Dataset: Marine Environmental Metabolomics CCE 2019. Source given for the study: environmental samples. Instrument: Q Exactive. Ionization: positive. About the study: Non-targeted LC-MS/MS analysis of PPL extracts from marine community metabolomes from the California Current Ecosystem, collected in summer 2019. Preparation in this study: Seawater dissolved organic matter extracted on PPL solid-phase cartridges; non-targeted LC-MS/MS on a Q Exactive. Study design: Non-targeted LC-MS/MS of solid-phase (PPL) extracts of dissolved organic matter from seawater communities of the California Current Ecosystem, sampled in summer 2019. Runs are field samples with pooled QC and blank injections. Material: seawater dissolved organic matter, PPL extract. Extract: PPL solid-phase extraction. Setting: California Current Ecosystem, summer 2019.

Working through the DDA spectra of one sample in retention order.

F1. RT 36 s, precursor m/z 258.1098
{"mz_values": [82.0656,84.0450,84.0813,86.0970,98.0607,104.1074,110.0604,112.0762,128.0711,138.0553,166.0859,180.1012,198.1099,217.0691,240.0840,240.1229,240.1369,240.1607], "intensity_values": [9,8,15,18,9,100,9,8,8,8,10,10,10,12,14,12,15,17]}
The ion is C8H21NO6P+. Estimated probability 1.00.
Assigned peaks: 82.0656 C5H8N+; 84.0450 C4H6NO+; 84.0813 C5H10N+; 86.0970 C5H12N+; 98.0607 C5H8NO+; 104.1074 C5H14NO+; 110.0604 C6H8NO+; 112.0762 C6H10NO+; 128.0711 C6H10NO2+; 138.0553 C7H8NO2+

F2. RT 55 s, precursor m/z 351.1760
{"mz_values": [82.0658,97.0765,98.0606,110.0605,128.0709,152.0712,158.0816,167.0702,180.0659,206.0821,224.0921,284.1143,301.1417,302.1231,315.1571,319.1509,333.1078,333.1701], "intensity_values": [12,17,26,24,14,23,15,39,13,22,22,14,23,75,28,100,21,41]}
Ion C14H27N2O8+, likely [M+H]+ of C14H26N2O8; structure open. Likely class: Organooxygen compounds. Estimated probability 0.95.
Assigned peaks: 82.0658 C5H8N+; 97.0765 C5H9N2+; 98.0606 C5H8NO+; 110.0605 C6H8NO+; 128.0709 C6H10NO2+; 152.0712 C8H10NO2+; 158.0816 C7H12NO3+; 167.0702 C9H11O3+; 180.0659 C9H10NO3+; 206.0821 C11H12NO3+; 224.0921 C11H14NO4+; 284.1143 C13H18NO6+ loss of CH9NO2; 315.1571 C14H23N2O6+ loss of 2 H2O; 319.1509 C13H23N2O7+ loss of CH4O

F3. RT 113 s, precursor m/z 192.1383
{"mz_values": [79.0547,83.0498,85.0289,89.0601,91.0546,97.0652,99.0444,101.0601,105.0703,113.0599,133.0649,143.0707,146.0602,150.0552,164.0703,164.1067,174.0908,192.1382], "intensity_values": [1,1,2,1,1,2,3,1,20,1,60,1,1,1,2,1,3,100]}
The ion is C12H18NO+. Estimated probability 1.00.
Possible structures for C12H18NO [M]+ (probability): 0.25 trimethyl-[2-(4-methylphenyl)-2-oxoethyl]azanium, Cc1ccc(C(=O)C[N+](C)(C)C)cc1; 0.75 something else
Assigned peaks: 105.0703 C8H9+ loss of C4H9NO; 133.0649 C9H9O+ loss of C3H9N; 192.1382 C12H18NO+ (precursor)

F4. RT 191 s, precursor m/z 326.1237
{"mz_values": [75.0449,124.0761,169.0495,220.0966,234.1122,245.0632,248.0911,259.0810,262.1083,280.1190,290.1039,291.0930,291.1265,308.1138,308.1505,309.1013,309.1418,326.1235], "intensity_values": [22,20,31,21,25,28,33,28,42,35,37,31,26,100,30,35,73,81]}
The ion is C15H20NO7+. Estimated probability 0.97.
Assigned peaks: 75.0449 C3H7O2+; 124.0761 C7H10NO+; 169.0495 C8H9O4+; 220.0966 C12H14NO3+; 234.1122 C13H16NO3+ loss of C2H4O4; 259.0810 C11H15O7+ loss of C4H5N; 262.1083 C14H16NO4+ loss of CH2O2 + H2O; 280.1190 C14H18NO5+ loss of CH2O2; 290.1039 C15H16NO5+ loss of 2 H2O; 308.1138 C15H18NO6+ loss of H2O; 326.1235 C15H20NO7+ (precursor)

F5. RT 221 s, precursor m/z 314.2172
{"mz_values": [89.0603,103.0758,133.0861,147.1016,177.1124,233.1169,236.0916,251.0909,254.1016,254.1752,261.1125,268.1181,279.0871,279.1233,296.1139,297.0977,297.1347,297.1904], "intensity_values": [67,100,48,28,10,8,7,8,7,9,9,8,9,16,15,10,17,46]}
Ion C13H32NO7+, likely [M+NH4]+ of C13H28O7; structure open. Estimated probability 1.00.
Possible structures for C13H28O7 [M+NH4]+ (probability): 0.46 hexaethylene glycol monomethyl ether, COCCOCCOCCOCCOCCOCCO; 0.54 something else
Assigned peaks: 89.0603 C4H9O2+; 103.0758 C5H11O2+; 133.0861 C6H13O3+; 147.1016 C7H15O3+

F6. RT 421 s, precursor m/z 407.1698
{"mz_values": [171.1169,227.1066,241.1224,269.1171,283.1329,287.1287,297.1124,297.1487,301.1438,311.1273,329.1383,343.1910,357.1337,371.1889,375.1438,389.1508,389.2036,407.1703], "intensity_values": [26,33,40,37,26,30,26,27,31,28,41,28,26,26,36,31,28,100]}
Ion C21H27O8+, likely [M+H]+ of C21H26O8; structure open. Estimated probability 0.94.
Possible structures for C21H26O8 [M+H]+ (probability): 0.10 Ailantinol A, COC(=O)C(C)C1CC(=O)OC2CC3C(C)=CC(=O)C(O)C3(C)C3C(=O)OCC213; 0.06 COC(=O)CC1C(C)C(=O)OC2CC3C(C)=CC(=O)C(O)C3(C)C3C(=O)OCC213; 0.84 something else
Assigned peaks: 171.1169 C13H15+; 227.1066 C15H15O2+; 241.1224 C16H17O2+; 269.1171 C17H17O3+; 283.1329 C18H19O3+; 287.1287 C17H19O4+; 297.1124 C18H17O4+; 297.1487 C19H21O3+; 301.1438 C18H21O4+; 329.1383 C19H21O5+ loss of C2H6O3; 357.1337 C20H21O6+ loss of CH6O2; 375.1438 C20H23O7+ loss of CH4O; 407.1703 C21H27O8+ (precursor)

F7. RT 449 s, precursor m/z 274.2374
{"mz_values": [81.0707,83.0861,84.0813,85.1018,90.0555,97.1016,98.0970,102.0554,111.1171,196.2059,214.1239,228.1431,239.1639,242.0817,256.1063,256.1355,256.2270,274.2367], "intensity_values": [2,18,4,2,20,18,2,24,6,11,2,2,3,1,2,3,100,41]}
Ion C15H32NO3+, likely [M+H]+ of C15H31NO3; structure open. Likely class: Carboxylic acids and derivatives. Estimated probability 0.99.
Assigned peaks: 83.0861 C6H11+; 90.0555 C3H8NO2+; 97.1016 C7H13+; 102.0554 C4H8NO2+; 111.1171 C8H15+; 196.2059 C13H26N+ loss of C2H6O3; 256.2270 C15H30NO2+ loss of H2O; 274.2367 C15H32NO3+ (precursor)

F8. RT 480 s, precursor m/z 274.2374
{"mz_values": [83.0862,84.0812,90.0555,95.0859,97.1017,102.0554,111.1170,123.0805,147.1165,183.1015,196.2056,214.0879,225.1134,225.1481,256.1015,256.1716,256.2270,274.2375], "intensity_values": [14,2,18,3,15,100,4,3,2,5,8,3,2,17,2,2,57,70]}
Ion C15H32NO3+, likely [M+H]+ of C15H31NO3; structure open. Likely class: Carboxylic acids and derivatives. Estimated probability 0.96.
Assigned peaks: 83.0862 C6H11+; 90.0555 C3H8NO2+; 97.1017 C7H13+; 102.0554 C4H8NO2+; 111.1170 C8H15+; 196.2056 C13H26N+ loss of C2H6O3; 256.2270 C15H30NO2+ loss of H2O; 274.2375 C15H32NO3+ (precursor)

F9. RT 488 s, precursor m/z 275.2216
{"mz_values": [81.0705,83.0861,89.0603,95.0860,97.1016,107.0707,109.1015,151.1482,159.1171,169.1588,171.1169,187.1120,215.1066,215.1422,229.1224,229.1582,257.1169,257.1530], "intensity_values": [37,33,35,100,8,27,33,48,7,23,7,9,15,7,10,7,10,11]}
Ion C15H31O4+, likely [M+H]+ of C15H30O4; structure open. Estimated probability 0.92.
Assigned peaks: 81.0705 C6H9+; 83.0861 C6H11+; 95.0860 C7H11+; 97.1016 C7H13+; 107.0707 C4H11O3+; 109.1015 C8H13+; 151.1482 C11H19+; 159.1171 C12H15+; 169.1588 C11H21O+

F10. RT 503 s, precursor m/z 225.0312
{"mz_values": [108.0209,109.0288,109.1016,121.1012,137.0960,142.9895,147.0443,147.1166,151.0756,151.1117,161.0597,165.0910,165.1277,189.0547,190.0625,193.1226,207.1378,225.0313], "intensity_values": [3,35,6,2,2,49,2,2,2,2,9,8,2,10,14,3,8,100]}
Ion C11H10ClO3+, likely [M+H]+ of C11H9ClO3; structure open. Estimated probability 0.95.
Assigned peaks: 109.0288 C6H5O2+; 142.9895 C6H4ClO2+ loss of C5H6O; 161.0597 C10H9O2+ loss of CHClO; 189.0547 C11H9O3+ loss of HCl; 190.0625 C11H10O3+•; 225.0313 C11H10ClO3+ (precursor)

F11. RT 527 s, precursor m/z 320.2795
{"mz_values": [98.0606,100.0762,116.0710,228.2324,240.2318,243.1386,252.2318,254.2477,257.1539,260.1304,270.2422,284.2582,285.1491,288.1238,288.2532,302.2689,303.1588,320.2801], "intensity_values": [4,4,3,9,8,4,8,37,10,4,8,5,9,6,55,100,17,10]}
Ion C17H38NO4+, likely [M+H]+ of C17H37NO4; structure open. Estimated probability 0.96.
Assigned peaks: 100.0762 C5H10NO+; 228.2324 C14H30NO+ loss of C3H8O3; 254.2477 C16H32NO+ loss of CH6O3; 288.2532 C16H34NO3+ loss of CH4O; 302.2689 C17H36NO3+ loss of H2O; 320.2801 C17H38NO4+ (precursor)

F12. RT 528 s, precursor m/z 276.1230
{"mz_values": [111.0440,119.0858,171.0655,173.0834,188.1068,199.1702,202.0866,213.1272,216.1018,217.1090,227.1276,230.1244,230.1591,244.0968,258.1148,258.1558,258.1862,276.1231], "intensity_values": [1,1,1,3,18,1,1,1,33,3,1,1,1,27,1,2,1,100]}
The ion is C15H18NO4+. Estimated probability 1.00.
Assigned peaks: 171.0655 C8H11O4+; 188.1068 C12H14NO+ loss of C3H4O3; 216.1018 C13H14NO2+ loss of C2H4O2; 244.0968 C14H14NO3+ loss of CH4O; 276.1231 C15H18NO4+ (precursor)
